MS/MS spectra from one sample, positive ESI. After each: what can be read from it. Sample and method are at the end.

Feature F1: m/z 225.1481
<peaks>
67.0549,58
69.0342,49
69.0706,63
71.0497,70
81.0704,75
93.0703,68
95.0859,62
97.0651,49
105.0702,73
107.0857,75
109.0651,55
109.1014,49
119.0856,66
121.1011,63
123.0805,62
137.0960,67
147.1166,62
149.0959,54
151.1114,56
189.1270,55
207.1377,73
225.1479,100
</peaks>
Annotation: Likely formula C13H20O3 ([M+H]+, ion C13H21O3+). (p = 0.86). CE 27.5.
Peak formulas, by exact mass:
- 67.0549 = C5H7+
- 69.0342 = C4H5O+
- 69.0706 = C5H9+
- 71.0497 = C4H7O+
- 81.0704 = C6H9+
- 93.0703 = C7H9+
- 95.0859 = C7H11+
- 97.0651 = C6H9O+
- 105.0702 = C8H9+
- 107.0857 = C8H11+
- 109.0651 = C7H9O+
- 109.1014 = C8H13+
- 119.0856 = C9H11+
- 121.1011 = C9H13+
- 123.0805 = C8H11O+
- 137.0960 = C9H13O+ loss of C4H8O2
- 147.1166 = C11H15+ loss of C2H6O3
- 149.0959 = C10H13O+ loss of C3H8O2
- 151.1114 = C10H15O+ loss of C3H6O2
- 189.1270 = C13H17O+ loss of 2 H2O
- 207.1377 = C13H19O2+ loss of H2O
- 225.1479 = C13H21O3+ precursor

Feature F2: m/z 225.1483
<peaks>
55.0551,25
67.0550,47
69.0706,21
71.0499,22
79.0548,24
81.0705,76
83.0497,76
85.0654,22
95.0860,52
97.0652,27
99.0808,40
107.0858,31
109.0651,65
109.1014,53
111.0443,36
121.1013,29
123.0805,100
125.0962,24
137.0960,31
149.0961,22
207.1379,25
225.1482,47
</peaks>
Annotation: The ion is C13H21O3+. (p = 1.00). CE 27.5.
Peak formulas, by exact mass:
- 55.0551 = C4H7+
- 67.0550 = C5H7+
- 69.0706 = C5H9+
- 71.0499 = C4H7O+
- 79.0548 = C6H7+
- 81.0705 = C6H9+
- 83.0497 = C5H7O+
- 85.0654 = C5H9O+
- 95.0860 = C7H11+
- 97.0652 = C6H9O+
- 99.0808 = C6H11O+
- 107.0858 = C8H11+
- 109.0651 = C7H9O+
- 109.1014 = C8H13+
- 111.0443 = C6H7O2+
- 121.1013 = C9H13+
- 123.0805 = C8H11O+
- 125.0962 = C8H13O+
- 137.0960 = C9H13O+ loss of C4H8O2
- 149.0961 = C10H13O+ loss of C3H8O2
- 207.1379 = C13H19O2+ loss of H2O
- 225.1482 = C13H21O3+ precursor

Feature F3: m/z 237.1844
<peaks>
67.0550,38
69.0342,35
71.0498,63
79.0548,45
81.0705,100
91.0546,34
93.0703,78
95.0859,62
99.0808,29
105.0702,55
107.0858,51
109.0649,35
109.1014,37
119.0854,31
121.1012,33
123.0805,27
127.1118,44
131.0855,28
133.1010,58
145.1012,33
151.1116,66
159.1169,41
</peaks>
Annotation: The ion is C15H25O2+. (p = 1.00). CE 27.5.
Peak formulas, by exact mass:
- 67.0550 = C5H7+
- 69.0342 = C4H5O+
- 71.0498 = C4H7O+
- 79.0548 = C6H7+
- 81.0705 = C6H9+
- 91.0546 = C7H7+
- 93.0703 = C7H9+
- 95.0859 = C7H11+
- 99.0808 = C6H11O+
- 105.0702 = C8H9+
- 107.0858 = C8H11+
- 109.0649 = C7H9O+
- 109.1014 = C8H13+
- 119.0854 = C9H11+
- 121.1012 = C9H13+
- 123.0805 = C8H11O+
- 127.1118 = C8H15O+
- 133.1010 = C10H13+
- 151.1116 = C10H15O+ loss of C5H10O
- 159.1169 = C12H15+ loss of C3H10O2

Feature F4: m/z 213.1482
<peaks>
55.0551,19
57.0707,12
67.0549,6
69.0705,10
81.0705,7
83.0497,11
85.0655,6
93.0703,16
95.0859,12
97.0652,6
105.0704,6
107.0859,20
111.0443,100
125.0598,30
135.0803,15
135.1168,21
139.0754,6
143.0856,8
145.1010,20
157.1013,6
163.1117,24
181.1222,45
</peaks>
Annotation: The ion is C12H21O3+. (p = 1.00). CE 27.5.
Peak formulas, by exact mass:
- 55.0551 = C4H7+
- 57.0707 = C4H9+
- 67.0549 = C5H7+
- 69.0705 = C5H9+
- 81.0705 = C6H9+
- 83.0497 = C5H7O+
- 85.0655 = C5H9O+
- 93.0703 = C7H9+
- 95.0859 = C7H11+
- 97.0652 = C6H9O+
- 105.0704 = C8H9+
- 107.0859 = C8H11+
- 111.0443 = C6H7O2+
- 125.0598 = C7H9O2+ loss of C5H12O
- 135.0803 = C9H11O+ loss of C3H10O2
- 135.1168 = C10H15+ loss of C2H6O3
- 139.0754 = C8H11O2+ loss of C4H10O
- 143.0856 = C11H11+ loss of CH10O3
- 145.1010 = C11H13+ loss of CH8O3
- 163.1117 = C11H15O+ loss of CH6O2
- 181.1222 = C11H17O2+ loss of CH4O

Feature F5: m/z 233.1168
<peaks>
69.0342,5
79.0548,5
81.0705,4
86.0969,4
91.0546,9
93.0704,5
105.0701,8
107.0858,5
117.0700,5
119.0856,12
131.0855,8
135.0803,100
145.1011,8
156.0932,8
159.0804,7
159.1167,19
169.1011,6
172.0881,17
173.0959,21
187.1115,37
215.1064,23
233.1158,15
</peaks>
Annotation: The ion is C14H17O3+. (p = 1.00). CE 27.5.
Peak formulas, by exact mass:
- 69.0342 = C4H5O+
- 79.0548 = C6H7+
- 81.0705 = C6H9+
- 91.0546 = C7H7+
- 93.0704 = C7H9+
- 105.0701 = C8H9+
- 107.0858 = C8H11+
- 117.0700 = C9H9+
- 119.0856 = C9H11+
- 131.0855 = C10H11+
- 135.0803 = C9H11O+ loss of C5H6O2
- 145.1011 = C11H13+ loss of C3H4O3
- 159.0804 = C11H11O+ loss of C3H6O2
- 159.1167 = C12H15+ loss of C2H2O3
- 169.1011 = C13H13+ loss of CH2O2 + H2O
- 172.0881 = C12H12O+•
- 173.0959 = C12H13O+ loss of C2H4O2
- 187.1115 = C13H15O+ loss of CH2O2
- 215.1064 = C14H15O2+ loss of H2O
- 233.1158 = C14H17O3+ precursor

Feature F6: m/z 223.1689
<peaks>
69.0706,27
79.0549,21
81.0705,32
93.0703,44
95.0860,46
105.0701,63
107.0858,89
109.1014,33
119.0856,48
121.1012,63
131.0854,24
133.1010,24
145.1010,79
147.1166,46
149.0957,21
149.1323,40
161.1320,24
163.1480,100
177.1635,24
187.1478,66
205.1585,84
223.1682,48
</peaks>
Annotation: The ion is C14H23O2+. (p = 1.00). CE 27.5.
Peak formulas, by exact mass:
- 69.0706 = C5H9+
- 79.0549 = C6H7+
- 81.0705 = C6H9+
- 93.0703 = C7H9+
- 95.0860 = C7H11+
- 105.0701 = C8H9+
- 107.0858 = C8H11+
- 109.1014 = C8H13+
- 119.0856 = C9H11+
- 121.1012 = C9H13+
- 133.1010 = C10H13+ loss of C4H10O2
- 145.1010 = C11H13+ loss of C3H10O2
- 147.1166 = C11H15+ loss of C3H8O2
- 149.0957 = C10H13O+ loss of C4H10O
- 149.1323 = C11H17+ loss of C3H6O2
- 161.1320 = C12H17+ loss of C2H6O2
- 163.1480 = C12H19+ loss of C2H4O2
- 177.1635 = C13H21+ loss of CH2O2
- 187.1478 = C14H19+ loss of 2 H2O
- 205.1585 = C14H21O+ loss of H2O
- 223.1682 = C14H23O2+ precursor

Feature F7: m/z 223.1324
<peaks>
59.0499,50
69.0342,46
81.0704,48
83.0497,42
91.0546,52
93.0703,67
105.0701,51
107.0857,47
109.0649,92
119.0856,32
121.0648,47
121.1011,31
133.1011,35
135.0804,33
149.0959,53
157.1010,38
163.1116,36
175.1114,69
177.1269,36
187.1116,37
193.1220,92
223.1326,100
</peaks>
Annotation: Likely formula C13H18O3 ([M+H]+, ion C13H19O3+). (p = 0.84). CE 27.5.
Peak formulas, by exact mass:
- 59.0499 = C3H7O+
- 69.0342 = C4H5O+
- 81.0704 = C6H9+
- 83.0497 = C5H7O+
- 91.0546 = C7H7+
- 93.0703 = C7H9+
- 105.0701 = C8H9+
- 107.0857 = C8H11+
- 109.0649 = C7H9O+
- 119.0856 = C9H11+
- 121.0648 = C8H9O+
- 121.1011 = C9H13+
- 133.1011 = C10H13+ loss of C3H6O3
- 135.0804 = C9H11O+ loss of C4H8O2
- 149.0959 = C10H13O+ loss of C3H6O2
- 157.1010 = C12H13+ loss of CH6O3
- 163.1116 = C11H15O+ loss of C2H4O2
- 175.1114 = C12H15O+ loss of CH4O2
- 177.1269 = C12H17O+ loss of CH2O2
- 187.1116 = C13H15O+ loss of 2 H2O
- 193.1220 = C12H17O2+ loss of CH2O
- 223.1326 = C13H19O3+ precursor

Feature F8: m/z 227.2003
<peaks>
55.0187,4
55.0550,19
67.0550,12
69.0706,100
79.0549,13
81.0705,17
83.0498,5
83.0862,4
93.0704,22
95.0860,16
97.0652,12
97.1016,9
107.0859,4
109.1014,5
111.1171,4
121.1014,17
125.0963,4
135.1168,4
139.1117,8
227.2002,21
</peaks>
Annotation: The ion is C14H27O2+. Likely class: Fatty Acyls. (p = 1.00). CE 27.5.
Peak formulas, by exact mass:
- 55.0550 = C4H7+
- 67.0550 = C5H7+
- 69.0706 = C5H9+
- 79.0549 = C6H7+
- 81.0705 = C6H9+
- 83.0498 = C5H7O+
- 83.0862 = C6H11+
- 93.0704 = C7H9+
- 95.0860 = C7H11+
- 97.0652 = C6H9O+
- 97.1016 = C7H13+
- 107.0859 = C8H11+
- 109.1014 = C8H13+
- 121.1014 = C9H13+
- 125.0963 = C8H13O+
- 139.1117 = C9H15O+ loss of C5H12O
- 227.2002 = C14H27O2+ precursor

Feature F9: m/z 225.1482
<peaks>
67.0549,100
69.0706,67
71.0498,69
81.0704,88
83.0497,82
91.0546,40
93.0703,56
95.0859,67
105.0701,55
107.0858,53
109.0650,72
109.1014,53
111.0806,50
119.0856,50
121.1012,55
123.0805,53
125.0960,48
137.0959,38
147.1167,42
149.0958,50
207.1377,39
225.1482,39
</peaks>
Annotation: The ion is C13H21O3+. (p = 1.00). CE 27.5.
Peak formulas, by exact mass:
- 67.0549 = C5H7+
- 69.0706 = C5H9+
- 71.0498 = C4H7O+
- 81.0704 = C6H9+
- 83.0497 = C5H7O+
- 91.0546 = C7H7+
- 93.0703 = C7H9+
- 95.0859 = C7H11+
- 105.0701 = C8H9+
- 107.0858 = C8H11+
- 109.0650 = C7H9O+
- 109.1014 = C8H13+
- 111.0806 = C7H11O+
- 119.0856 = C9H11+
- 121.1012 = C9H13+
- 123.0805 = C8H11O+
- 125.0960 = C8H13O+
- 137.0959 = C9H13O+ loss of C4H8O2
- 147.1167 = C11H15+ loss of C2H6O3
- 149.0958 = C10H13O+ loss of C3H8O2
- 207.1377 = C13H19O2+ loss of H2O
- 225.1482 = C13H21O3+ precursor

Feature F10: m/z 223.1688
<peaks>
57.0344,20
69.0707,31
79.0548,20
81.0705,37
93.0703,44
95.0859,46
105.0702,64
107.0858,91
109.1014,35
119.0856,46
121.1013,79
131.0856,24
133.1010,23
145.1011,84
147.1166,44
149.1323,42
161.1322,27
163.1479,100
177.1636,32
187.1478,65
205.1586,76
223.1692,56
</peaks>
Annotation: The ion is C14H23O2+. (p = 1.00). CE 27.5.
Peak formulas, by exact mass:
- 57.0344 = C3H5O+
- 69.0707 = C5H9+
- 79.0548 = C6H7+
- 81.0705 = C6H9+
- 93.0703 = C7H9+
- 95.0859 = C7H11+
- 105.0702 = C8H9+
- 107.0858 = C8H11+
- 109.1014 = C8H13+
- 119.0856 = C9H11+
- 121.1013 = C9H13+
- 133.1010 = C10H13+ loss of C4H10O2
- 145.1011 = C11H13+ loss of C3H10O2
- 147.1166 = C11H15+ loss of C3H8O2
- 149.1323 = C11H17+ loss of C3H6O2
- 161.1322 = C12H17+ loss of C2H6O2
- 163.1479 = C12H19+ loss of C2H4O2
- 177.1636 = C13H21+ loss of CH2O2
- 187.1478 = C14H19+ loss of 2 H2O
- 205.1586 = C14H21O+ loss of H2O
- 223.1692 = C14H23O2+ precursor

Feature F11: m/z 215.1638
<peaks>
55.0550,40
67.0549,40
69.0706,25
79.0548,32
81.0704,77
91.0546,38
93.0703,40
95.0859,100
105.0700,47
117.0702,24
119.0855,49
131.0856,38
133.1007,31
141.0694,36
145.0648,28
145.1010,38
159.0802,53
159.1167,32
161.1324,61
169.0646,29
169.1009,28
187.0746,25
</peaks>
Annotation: Likely formula C12H22O3 ([M+H]+, ion C12H23O3+). (p = 0.94). CE 27.5.
Peak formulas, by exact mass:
- 55.0550 = C4H7+
- 67.0549 = C5H7+
- 69.0706 = C5H9+
- 79.0548 = C6H7+
- 81.0704 = C6H9+
- 91.0546 = C7H7+
- 93.0703 = C7H9+
- 95.0859 = C7H11+
- 105.0700 = C8H9+
- 117.0702 = C9H9+ loss of C3H14O3
- 119.0855 = C9H11+ loss of C3H12O3
- 131.0856 = C10H11+ loss of C2H12O3
- 133.1007 = C10H13+ loss of C2H10O3
- 145.1010 = C11H13+ loss of CH10O3
- 161.1324 = C12H17+ loss of 3 H2O

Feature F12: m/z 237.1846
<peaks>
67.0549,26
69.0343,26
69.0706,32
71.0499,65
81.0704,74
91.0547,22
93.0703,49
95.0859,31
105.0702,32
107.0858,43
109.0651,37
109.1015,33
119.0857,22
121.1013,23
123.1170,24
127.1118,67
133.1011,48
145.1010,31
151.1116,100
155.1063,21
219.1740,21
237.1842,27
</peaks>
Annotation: The ion is C15H25O2+. (p = 1.00). CE 27.5.
Peak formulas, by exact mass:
- 67.0549 = C5H7+
- 69.0343 = C4H5O+
- 69.0706 = C5H9+
- 71.0499 = C4H7O+
- 81.0704 = C6H9+
- 91.0547 = C7H7+
- 93.0703 = C7H9+
- 95.0859 = C7H11+
- 105.0702 = C8H9+
- 107.0858 = C8H11+
- 109.0651 = C7H9O+
- 109.1015 = C8H13+
- 119.0857 = C9H11+
- 121.1013 = C9H13+
- 123.1170 = C9H15+
- 127.1118 = C8H15O+
- 133.1011 = C10H13+
- 151.1116 = C10H15O+ loss of C5H10O
- 155.1063 = C9H15O2+ loss of C6H10
- 219.1740 = C15H23O+ loss of H2O
- 237.1842 = C15H25O2+ precursor

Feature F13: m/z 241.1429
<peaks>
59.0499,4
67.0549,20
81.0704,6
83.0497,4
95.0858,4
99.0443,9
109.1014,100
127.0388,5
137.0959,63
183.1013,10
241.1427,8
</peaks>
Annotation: Likely formula C13H20O4 ([M+H]+, ion C13H21O4+). (p = 0.72). CE 27.5.
Peak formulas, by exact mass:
- 59.0499 = C3H7O+
- 67.0549 = C5H7+
- 81.0704 = C6H9+
- 99.0443 = C5H7O2+
- 109.1014 = C8H13+
- 127.0388 = C6H7O3+
- 137.0959 = C9H13O+
- 183.1013 = C10H15O3+ loss of C3H6O
- 241.1427 = C13H21O4+ precursor

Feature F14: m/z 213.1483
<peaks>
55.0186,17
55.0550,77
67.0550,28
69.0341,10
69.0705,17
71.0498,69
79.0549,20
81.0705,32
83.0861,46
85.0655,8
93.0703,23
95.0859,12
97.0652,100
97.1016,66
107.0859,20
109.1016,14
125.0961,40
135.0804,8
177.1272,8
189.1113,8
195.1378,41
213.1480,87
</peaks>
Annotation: The ion is C12H21O3+. (p = 1.00). CE 27.5.
Peak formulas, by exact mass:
- 55.0186 = C3H3O+
- 55.0550 = C4H7+
- 67.0550 = C5H7+
- 69.0341 = C4H5O+
- 69.0705 = C5H9+
- 71.0498 = C4H7O+
- 79.0549 = C6H7+
- 81.0705 = C6H9+
- 83.0861 = C6H11+
- 85.0655 = C5H9O+
- 93.0703 = C7H9+
- 95.0859 = C7H11+
- 97.0652 = C6H9O+
- 97.1016 = C7H13+
- 107.0859 = C8H11+
- 109.1016 = C8H13+
- 125.0961 = C8H13O+ loss of C4H8O2
- 135.0804 = C9H11O+ loss of C3H10O2
- 177.1272 = C12H17O+ loss of 2 H2O
- 195.1378 = C12H19O2+ loss of H2O
- 213.1480 = C12H21O3+ precursor

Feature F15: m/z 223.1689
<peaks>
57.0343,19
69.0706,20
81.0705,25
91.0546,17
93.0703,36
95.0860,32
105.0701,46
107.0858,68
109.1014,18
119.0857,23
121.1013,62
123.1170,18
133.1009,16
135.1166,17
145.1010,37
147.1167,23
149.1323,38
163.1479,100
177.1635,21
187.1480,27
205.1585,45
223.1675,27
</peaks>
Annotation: The ion is C14H23O2+. (p = 1.00). CE 27.5.
Peak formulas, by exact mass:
- 57.0343 = C3H5O+
- 69.0706 = C5H9+
- 81.0705 = C6H9+
- 91.0546 = C7H7+
- 93.0703 = C7H9+
- 95.0860 = C7H11+
- 105.0701 = C8H9+
- 107.0858 = C8H11+
- 109.1014 = C8H13+
- 119.0857 = C9H11+
- 121.1013 = C9H13+
- 123.1170 = C9H15+
- 133.1009 = C10H13+ loss of C4H10O2
- 135.1166 = C10H15+ loss of C4H8O2
- 145.1010 = C11H13+ loss of C3H10O2
- 147.1167 = C11H15+ loss of C3H8O2
- 149.1323 = C11H17+ loss of C3H6O2
- 163.1479 = C12H19+ loss of C2H4O2
- 177.1635 = C13H21+ loss of CH2O2
- 187.1480 = C14H19+ loss of 2 H2O
- 205.1585 = C14H21O+ loss of H2O
- 223.1675 = C14H23O2+ precursor

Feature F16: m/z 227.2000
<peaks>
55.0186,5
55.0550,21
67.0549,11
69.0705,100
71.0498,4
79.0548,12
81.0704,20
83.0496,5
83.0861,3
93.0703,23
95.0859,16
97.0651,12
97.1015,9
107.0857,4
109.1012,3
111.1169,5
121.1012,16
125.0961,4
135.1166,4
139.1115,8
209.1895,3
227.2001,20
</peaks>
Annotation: The ion is C14H27O2+. Likely class: Fatty Acyls. (p = 1.00). CE 27.5.
Peak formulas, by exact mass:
- 55.0186 = C3H3O+
- 55.0550 = C4H7+
- 67.0549 = C5H7+
- 69.0705 = C5H9+
- 79.0548 = C6H7+
- 81.0704 = C6H9+
- 83.0496 = C5H7O+
- 93.0703 = C7H9+
- 95.0859 = C7H11+
- 97.0651 = C6H9O+
- 97.1015 = C7H13+
- 111.1169 = C8H15+
- 121.1012 = C9H13+
- 125.0961 = C8H13O+
- 139.1115 = C9H15O+ loss of C5H12O
- 227.2001 = C14H27O2+ precursor

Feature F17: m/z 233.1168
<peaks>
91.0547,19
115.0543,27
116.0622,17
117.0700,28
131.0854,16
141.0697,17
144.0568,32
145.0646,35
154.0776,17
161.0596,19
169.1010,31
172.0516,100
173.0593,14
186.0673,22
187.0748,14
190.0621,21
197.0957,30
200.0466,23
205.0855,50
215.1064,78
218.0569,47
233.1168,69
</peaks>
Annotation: The ion is C14H17O3+. (p = 1.00). CE 27.5.
Peak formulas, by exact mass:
- 91.0547 = C7H7+
- 115.0543 = C9H7+
- 116.0622 = C9H8+•
- 117.0700 = C9H9+
- 131.0854 = C10H11+
- 141.0697 = C11H9+ loss of C3H8O3
- 144.0568 = C10H8O+•
- 145.0646 = C10H9O+ loss of C4H8O2
- 154.0776 = C12H10+•
- 161.0596 = C10H9O2+ loss of C4H8O
- 169.1010 = C13H13+ loss of CH2O2 + H2O
- 172.0516 = C11H8O2+•
- 173.0593 = C11H9O2+ loss of C3H8O
- 186.0673 = C12H10O2+•
- 187.0748 = C12H11O2+ loss of C2H6O
- 190.0621 = C11H10O3+•
- 197.0957 = C14H13O+ loss of 2 H2O
- 205.0855 = C12H13O3+ loss of C2H4
- 215.1064 = C14H15O2+ loss of H2O
- 233.1168 = C14H17O3+ precursor

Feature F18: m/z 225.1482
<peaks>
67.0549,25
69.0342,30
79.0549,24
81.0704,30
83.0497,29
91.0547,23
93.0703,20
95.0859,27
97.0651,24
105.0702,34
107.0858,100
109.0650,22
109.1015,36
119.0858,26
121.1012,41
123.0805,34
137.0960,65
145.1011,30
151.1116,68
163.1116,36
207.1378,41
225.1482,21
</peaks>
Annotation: Likely formula C13H20O3 ([M+H]+, ion C13H21O3+). (p = 0.77). CE 27.5.
Peak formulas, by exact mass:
- 67.0549 = C5H7+
- 69.0342 = C4H5O+
- 79.0549 = C6H7+
- 81.0704 = C6H9+
- 83.0497 = C5H7O+
- 91.0547 = C7H7+
- 93.0703 = C7H9+
- 95.0859 = C7H11+
- 97.0651 = C6H9O+
- 105.0702 = C8H9+
- 107.0858 = C8H11+
- 109.0650 = C7H9O+
- 109.1015 = C8H13+
- 119.0858 = C9H11+
- 121.1012 = C9H13+
- 123.0805 = C8H11O+
- 137.0960 = C9H13O+ loss of C4H8O2
- 145.1011 = C11H13+ loss of C2H8O3
- 151.1116 = C10H15O+ loss of C3H6O2
- 163.1116 = C11H15O+ loss of C2H6O2
- 207.1378 = C13H19O2+ loss of H2O
- 225.1482 = C13H21O3+ precursor

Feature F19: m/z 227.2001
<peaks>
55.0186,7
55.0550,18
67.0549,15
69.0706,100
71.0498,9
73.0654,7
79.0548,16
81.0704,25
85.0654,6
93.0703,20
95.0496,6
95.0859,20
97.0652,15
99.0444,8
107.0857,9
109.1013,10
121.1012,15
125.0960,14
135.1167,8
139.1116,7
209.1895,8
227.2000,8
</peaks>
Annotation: The ion is C14H27O2+. Likely class: Fatty Acyls. (p = 1.00). CE 27.5.
Peak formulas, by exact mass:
- 55.0186 = C3H3O+
- 55.0550 = C4H7+
- 67.0549 = C5H7+
- 69.0706 = C5H9+
- 71.0498 = C4H7O+
- 73.0654 = C4H9O+
- 79.0548 = C6H7+
- 81.0704 = C6H9+
- 85.0654 = C5H9O+
- 93.0703 = C7H9+
- 95.0496 = C6H7O+
- 95.0859 = C7H11+
- 97.0652 = C6H9O+
- 99.0444 = C5H7O2+
- 107.0857 = C8H11+
- 109.1013 = C8H13+
- 121.1012 = C9H13+
- 125.0960 = C8H13O+
- 139.1116 = C9H15O+ loss of C5H12O
- 209.1895 = C14H25O+ loss of H2O
- 227.2000 = C14H27O2+ precursor

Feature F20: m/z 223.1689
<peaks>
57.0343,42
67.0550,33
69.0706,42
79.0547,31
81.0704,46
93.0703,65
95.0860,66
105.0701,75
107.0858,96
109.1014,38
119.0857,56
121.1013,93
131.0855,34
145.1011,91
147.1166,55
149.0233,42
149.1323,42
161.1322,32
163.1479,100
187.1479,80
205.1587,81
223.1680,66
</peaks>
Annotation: The ion is C14H23O2+. (p = 1.00). CE 27.5.
Peak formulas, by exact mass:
- 57.0343 = C3H5O+
- 67.0550 = C5H7+
- 69.0706 = C5H9+
- 79.0547 = C6H7+
- 81.0704 = C6H9+
- 93.0703 = C7H9+
- 95.0860 = C7H11+
- 105.0701 = C8H9+
- 107.0858 = C8H11+
- 109.1014 = C8H13+
- 119.0857 = C9H11+
- 121.1013 = C9H13+
- 145.1011 = C11H13+ loss of C3H10O2
- 147.1166 = C11H15+ loss of C3H8O2
- 149.1323 = C11H17+ loss of C3H6O2
- 161.1322 = C12H17+ loss of C2H6O2
- 163.1479 = C12H19+ loss of C2H4O2
- 187.1479 = C14H19+ loss of 2 H2O
- 205.1587 = C14H21O+ loss of H2O
- 223.1680 = C14H23O2+ precursor

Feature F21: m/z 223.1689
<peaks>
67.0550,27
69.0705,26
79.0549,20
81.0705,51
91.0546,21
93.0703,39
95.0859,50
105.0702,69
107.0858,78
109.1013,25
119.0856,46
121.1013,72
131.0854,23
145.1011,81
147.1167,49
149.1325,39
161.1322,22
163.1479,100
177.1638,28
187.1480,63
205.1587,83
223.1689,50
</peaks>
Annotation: The ion is C14H23O2+. (p = 1.00). CE 27.5.
Peak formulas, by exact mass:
- 67.0550 = C5H7+
- 69.0705 = C5H9+
- 79.0549 = C6H7+
- 81.0705 = C6H9+
- 91.0546 = C7H7+
- 93.0703 = C7H9+
- 95.0859 = C7H11+
- 105.0702 = C8H9+
- 107.0858 = C8H11+
- 109.1013 = C8H13+
- 119.0856 = C9H11+
- 121.1013 = C9H13+
- 145.1011 = C11H13+ loss of C3H10O2
- 147.1167 = C11H15+ loss of C3H8O2
- 149.1325 = C11H17+ loss of C3H6O2
- 161.1322 = C12H17+ loss of C2H6O2
- 163.1479 = C12H19+ loss of C2H4O2
- 177.1638 = C13H21+ loss of CH2O2
- 187.1480 = C14H19+ loss of 2 H2O
- 205.1587 = C14H21O+ loss of H2O
- 223.1689 = C14H23O2+ precursor

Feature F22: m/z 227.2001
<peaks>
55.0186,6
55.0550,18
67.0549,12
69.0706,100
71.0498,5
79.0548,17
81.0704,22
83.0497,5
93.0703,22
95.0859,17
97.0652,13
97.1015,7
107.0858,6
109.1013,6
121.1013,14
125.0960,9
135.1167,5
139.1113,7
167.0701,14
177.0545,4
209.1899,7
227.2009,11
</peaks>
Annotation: The ion is C14H27O2+. Likely class: Fatty Acyls. (p = 1.00). CE 27.5.
Peak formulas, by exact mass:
- 55.0186 = C3H3O+
- 55.0550 = C4H7+
- 67.0549 = C5H7+
- 69.0706 = C5H9+
- 71.0498 = C4H7O+
- 79.0548 = C6H7+
- 81.0704 = C6H9+
- 83.0497 = C5H7O+
- 93.0703 = C7H9+
- 95.0859 = C7H11+
- 97.0652 = C6H9O+
- 97.1015 = C7H13+
- 107.0858 = C8H11+
- 109.1013 = C8H13+
- 121.1013 = C9H13+
- 125.0960 = C8H13O+
- 139.1113 = C9H15O+ loss of C5H12O
- 209.1899 = C14H25O+ loss of H2O
- 227.2009 = C14H27O2+ precursor

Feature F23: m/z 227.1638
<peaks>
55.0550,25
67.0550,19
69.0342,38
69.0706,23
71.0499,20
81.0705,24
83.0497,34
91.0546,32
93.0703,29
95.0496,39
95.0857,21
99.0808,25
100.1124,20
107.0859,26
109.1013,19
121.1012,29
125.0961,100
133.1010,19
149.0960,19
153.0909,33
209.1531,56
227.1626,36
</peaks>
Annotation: The ion is C13H23O3+. (p = 1.00). CE 27.5.
Peak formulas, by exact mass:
- 55.0550 = C4H7+
- 67.0550 = C5H7+
- 69.0342 = C4H5O+
- 69.0706 = C5H9+
- 71.0499 = C4H7O+
- 81.0705 = C6H9+
- 83.0497 = C5H7O+
- 91.0546 = C7H7+
- 93.0703 = C7H9+
- 95.0496 = C6H7O+
- 95.0857 = C7H11+
- 99.0808 = C6H11O+
- 107.0859 = C8H11+
- 109.1013 = C8H13+
- 121.1012 = C9H13+
- 125.0961 = C8H13O+
- 133.1010 = C10H13+ loss of C3H10O3
- 149.0960 = C10H13O+ loss of C3H10O2
- 153.0909 = C9H13O2+ loss of C4H10O
- 209.1531 = C13H21O2+ loss of H2O
- 227.1626 = C13H23O3+ precursor

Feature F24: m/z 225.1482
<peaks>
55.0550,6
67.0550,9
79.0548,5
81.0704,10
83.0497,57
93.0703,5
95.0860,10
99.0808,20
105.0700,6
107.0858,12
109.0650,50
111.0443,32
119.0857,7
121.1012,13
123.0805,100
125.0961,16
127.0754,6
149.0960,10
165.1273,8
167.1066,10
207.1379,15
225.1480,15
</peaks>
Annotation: The ion is C13H21O3+. (p = 1.00). CE 27.5.
Peak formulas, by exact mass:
- 55.0550 = C4H7+
- 67.0550 = C5H7+
- 79.0548 = C6H7+
- 81.0704 = C6H9+
- 83.0497 = C5H7O+
- 93.0703 = C7H9+
- 95.0860 = C7H11+
- 99.0808 = C6H11O+
- 105.0700 = C8H9+
- 107.0858 = C8H11+
- 109.0650 = C7H9O+
- 111.0443 = C6H7O2+
- 119.0857 = C9H11+
- 121.1012 = C9H13+
- 123.0805 = C8H11O+
- 125.0961 = C8H13O+
- 127.0754 = C7H11O2+ loss of C6H10O
- 149.0960 = C10H13O+ loss of C3H8O2
- 165.1273 = C11H17O+ loss of C2H4O2
- 167.1066 = C10H15O2+ loss of C3H6O
- 207.1379 = C13H19O2+ loss of H2O
- 225.1480 = C13H21O3+ precursor

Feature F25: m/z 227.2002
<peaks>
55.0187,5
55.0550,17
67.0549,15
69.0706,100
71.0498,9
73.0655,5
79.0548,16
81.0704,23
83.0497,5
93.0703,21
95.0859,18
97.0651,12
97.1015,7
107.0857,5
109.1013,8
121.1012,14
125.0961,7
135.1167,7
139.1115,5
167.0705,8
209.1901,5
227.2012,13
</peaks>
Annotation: The ion is C14H27O2+. Likely class: Fatty Acyls. (p = 1.00). CE 27.5.
Peak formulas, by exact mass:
- 55.0187 = C3H3O+
- 55.0550 = C4H7+
- 67.0549 = C5H7+
- 69.0706 = C5H9+
- 71.0498 = C4H7O+
- 73.0655 = C4H9O+
- 79.0548 = C6H7+
- 81.0704 = C6H9+
- 83.0497 = C5H7O+
- 93.0703 = C7H9+
- 95.0859 = C7H11+
- 97.0651 = C6H9O+
- 97.1015 = C7H13+
- 107.0857 = C8H11+
- 109.1013 = C8H13+
- 121.1012 = C9H13+
- 125.0961 = C8H13O+
- 139.1115 = C9H15O+ loss of C5H12O
- 209.1901 = C14H25O+ loss of H2O
- 227.2012 = C14H27O2+ precursor

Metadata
Species named by the depositors: Catalpa ovata
MS platform: Q Exactive
Study: Reference metabolome of Catalpa ovata, several tissues, redundant spectra removed
